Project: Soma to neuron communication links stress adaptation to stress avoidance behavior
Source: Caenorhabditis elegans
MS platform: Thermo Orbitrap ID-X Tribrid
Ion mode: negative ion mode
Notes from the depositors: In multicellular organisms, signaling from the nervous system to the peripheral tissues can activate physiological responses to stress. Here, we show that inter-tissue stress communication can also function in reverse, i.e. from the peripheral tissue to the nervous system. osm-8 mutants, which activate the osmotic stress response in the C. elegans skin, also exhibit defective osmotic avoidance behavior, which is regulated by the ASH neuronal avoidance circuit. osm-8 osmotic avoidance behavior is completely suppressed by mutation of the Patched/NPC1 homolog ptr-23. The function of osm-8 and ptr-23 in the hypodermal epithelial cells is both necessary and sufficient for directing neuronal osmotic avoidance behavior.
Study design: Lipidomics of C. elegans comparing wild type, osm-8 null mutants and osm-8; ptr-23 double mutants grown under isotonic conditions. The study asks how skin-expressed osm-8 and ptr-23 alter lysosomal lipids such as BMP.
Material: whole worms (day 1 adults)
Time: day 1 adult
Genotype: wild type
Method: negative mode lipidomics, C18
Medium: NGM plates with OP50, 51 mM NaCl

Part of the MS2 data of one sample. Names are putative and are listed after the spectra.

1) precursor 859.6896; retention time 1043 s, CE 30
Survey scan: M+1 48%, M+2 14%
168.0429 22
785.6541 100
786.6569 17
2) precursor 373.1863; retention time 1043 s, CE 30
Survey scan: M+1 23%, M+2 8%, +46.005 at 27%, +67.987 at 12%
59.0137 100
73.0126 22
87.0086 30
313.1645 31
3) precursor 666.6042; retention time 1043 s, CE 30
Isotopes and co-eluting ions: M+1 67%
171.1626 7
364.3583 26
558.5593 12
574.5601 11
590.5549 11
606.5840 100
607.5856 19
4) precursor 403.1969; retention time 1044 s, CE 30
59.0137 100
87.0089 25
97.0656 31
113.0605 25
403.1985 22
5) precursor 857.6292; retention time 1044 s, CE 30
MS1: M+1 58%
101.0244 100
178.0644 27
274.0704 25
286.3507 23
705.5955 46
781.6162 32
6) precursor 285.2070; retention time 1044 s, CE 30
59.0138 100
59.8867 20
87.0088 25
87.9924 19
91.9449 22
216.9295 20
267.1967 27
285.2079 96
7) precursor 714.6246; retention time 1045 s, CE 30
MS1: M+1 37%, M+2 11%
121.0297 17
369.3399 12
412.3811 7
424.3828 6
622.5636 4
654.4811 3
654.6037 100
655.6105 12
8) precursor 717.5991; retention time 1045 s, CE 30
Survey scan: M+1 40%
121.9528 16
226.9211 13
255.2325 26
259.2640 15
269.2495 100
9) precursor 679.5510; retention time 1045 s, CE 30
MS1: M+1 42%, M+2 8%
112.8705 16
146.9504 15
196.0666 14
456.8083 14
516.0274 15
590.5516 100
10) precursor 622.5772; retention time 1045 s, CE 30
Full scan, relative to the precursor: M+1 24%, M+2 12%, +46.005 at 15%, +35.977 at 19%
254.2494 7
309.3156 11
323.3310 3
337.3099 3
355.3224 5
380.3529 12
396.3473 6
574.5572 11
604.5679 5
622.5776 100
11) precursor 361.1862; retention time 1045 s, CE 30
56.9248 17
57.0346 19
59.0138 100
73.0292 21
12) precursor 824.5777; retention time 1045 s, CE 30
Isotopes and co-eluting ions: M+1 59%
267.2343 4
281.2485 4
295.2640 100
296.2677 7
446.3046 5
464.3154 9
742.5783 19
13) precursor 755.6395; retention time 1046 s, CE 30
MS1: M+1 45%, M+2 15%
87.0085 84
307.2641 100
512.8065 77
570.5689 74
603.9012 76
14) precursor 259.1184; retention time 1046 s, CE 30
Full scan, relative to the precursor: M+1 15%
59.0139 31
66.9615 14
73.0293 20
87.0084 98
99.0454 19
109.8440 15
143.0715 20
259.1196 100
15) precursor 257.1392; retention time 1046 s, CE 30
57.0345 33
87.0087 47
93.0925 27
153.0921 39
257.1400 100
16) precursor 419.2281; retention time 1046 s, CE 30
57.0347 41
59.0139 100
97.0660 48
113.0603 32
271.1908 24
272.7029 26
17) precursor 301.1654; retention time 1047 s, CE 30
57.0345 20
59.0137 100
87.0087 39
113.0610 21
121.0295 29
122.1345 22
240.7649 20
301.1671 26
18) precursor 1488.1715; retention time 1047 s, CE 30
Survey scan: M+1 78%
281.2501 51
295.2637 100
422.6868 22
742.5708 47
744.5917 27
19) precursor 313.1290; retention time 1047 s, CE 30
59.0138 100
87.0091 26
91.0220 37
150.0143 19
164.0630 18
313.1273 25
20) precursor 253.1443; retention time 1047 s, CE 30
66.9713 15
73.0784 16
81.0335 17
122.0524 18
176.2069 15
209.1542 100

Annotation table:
1 (859.6896): Lipid SM 41:1;O2 (C46H93N2O6P, [M+CH3COO]-); chains and positions are not fixed.
Fragment ions: 785.6541 C45H90N2O6P- (C3H6O2 lost); 168.0429 C4H11NO4P-
2 (373.1863): Ion formula C18H29O8-; adduct and structure open.
Fragment ions: 87.0086 C3H3O3-; 59.0137 C2H3O2-
3 (666.6042): Ion formula C41H80NO5-; adduct and structure open.
Fragment ions: 606.5840 C39H76NO3- (C2H4O2 lost); 364.3583 C24H46NO-
4 (403.1969): Ion formula C19H31O9-; adduct and structure open.
Fragment ions: 403.1985 precursor; 113.0605 C6H9O2-; 97.0656 C6H9O-; 87.0089 C3H3O3-; 59.0137 C2H3O2-
5 (857.6292): Unknown.
6 (285.2070): Ion formula C16H29O4-; adduct and structure open.
Fragment ions: 285.2079 precursor; 267.1967 C16H27O3- (H2O lost); 87.0088 C3H3O3-; 59.0138 C2H3O2-
7 (714.6246): Ion formula C42H84NO7-; adduct and structure open.
Fragment ions: 654.6037 C40H80NO5- (C2H4O2 lost); 369.3399 C26H43N-•; 121.0297 C7H5O2-
8 (717.5991): Unknown.
9 (679.5510): No confident match or formula.
10 (622.5772): Ion formula C39H76NO4-; adduct and structure open.
Fragment ions: 622.5776 precursor; 604.5679 C39H74NO3- (H2O lost); 574.5572 C38H72NO2- (CH4O2 lost); 396.3473 C24H46NO3-; 380.3529 C24H46NO2-; 355.3224 C22H43O3-; 323.3310 C22H43O-; 309.3156 C21H41O-; 254.2494 C16H32NO-
11 (361.1862): Ion formula C17H29O8-; adduct and structure open.
Fragment ions: 73.0292 C3H5O2-; 59.0138 C2H3O2-; 57.0346 C3H5O-
12 (824.5777): Unassigned.
13 (755.6395): Unassigned.
14 (259.1184): Ion formula C12H19O6-; adduct and structure open.
Fragment ions: 259.1196 precursor; 143.0715 C7H11O3-; 99.0454 C5H7O2-; 87.0084 C3H3O3-; 73.0293 C3H5O2-; 59.0139 C2H3O2-
15 (257.1392): Ion formula C13H21O5-; adduct and structure open.
Fragment ions: 257.1400 precursor; 153.0921 C9H13O2-; 87.0087 C3H3O3-; 57.0345 C3H5O-
16 (419.2281): Ion formula C20H35O9-; adduct and structure open.
Fragment ions: 271.1908 C15H27O4-; 113.0603 C6H9O2-; 97.0660 C6H9O-; 59.0139 C2H3O2-; 57.0347 C3H5O-
17 (301.1654): Ion formula C15H25O6-; adduct and structure open.
Fragment ions: 301.1671 precursor; 121.0295 C7H5O2-; 113.0610 C6H9O2-; 87.0087 C3H3O3-; 59.0137 C2H3O2-; 57.0345 C3H5O-
18 (1488.1715): Not annotated.
19 (313.1290): Ion formula C15H21O7-; adduct and structure open. This ion alone may not settle the call.
Fragment ions: 313.1273 precursor; 164.0630 C13H8-•; 87.0091 C3H3O3-; 59.0138 C2H3O2-
20 (253.1443): Ion formula C14H21O4-; adduct and structure open.
Fragment ions: 209.1542 C13H21O2- (CO2 lost)
